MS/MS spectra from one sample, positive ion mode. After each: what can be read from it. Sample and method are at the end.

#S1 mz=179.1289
68.050  24 | 81.045  23 | 95.061  135 C5H7N2+ (loss of C4H8N2) | 96.056  26 | 97.040  38 | 110.072  27 | 120.056  39 | 122.071  20 | 128.951  22 | 137.082  1000 C6H9N4+ (loss of C3H6) | 138.066  27 | 138.103  25 | 155.975  53 | 161.082  35 | 179.129  70 C9H15N4+ precursor
Interpretation: Composition C9H15N4+; not identified further. Confidence 1.00. Observed at 1341 s.

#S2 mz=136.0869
54.034  13 C3H4N+ (loss of C4H6N2) | 56.050  11 C3H6N+ (loss of C4H4N2) | 67.030  6 | 68.050  64 C4H6N+ (loss of C3H4N2) | 80.986  6 | 81.045  8 C4H5N2+ (loss of C3H5N) | 83.061  11 C4H7N2+ (loss of C3H3N) | 87.908  6 | 91.071  5 | 93.045  20 C5H5N2+ (loss of C2H5N) | 95.061  149 C5H7N2+ (loss of C2H3N) | 96.069  141 | 107.061  13 C6H7N2+ (loss of CH3N) | 108.056  8 C5H6N3+ (loss of C2H4) | 108.068  8 | 109.076  209 C6H9N2+ (loss of HCN) | 119.061  30 C7H7N2+ (loss of NH3) | 136.087  1000 C7H10N3+ precursor
Interpretation: Composition C7H10N3+; not identified further. Confidence 1.00. Observed at 1341 s.

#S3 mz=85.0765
58.066  196 C3H8N+ (loss of HCN) | 60.051  10 | 65.944  10 | 68.050  181 C4H6N+ (loss of NH3) | 85.077  1000 C4H9N2+ precursor
Interpretation: Composition C4H9N2+; not identified further. Confidence 0.92. Observed at 1341 s.

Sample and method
Instrument: Q Exactive
Method: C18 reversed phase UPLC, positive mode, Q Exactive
Run type: blank
Data set: Massive Cotton pos gutcontent faeces
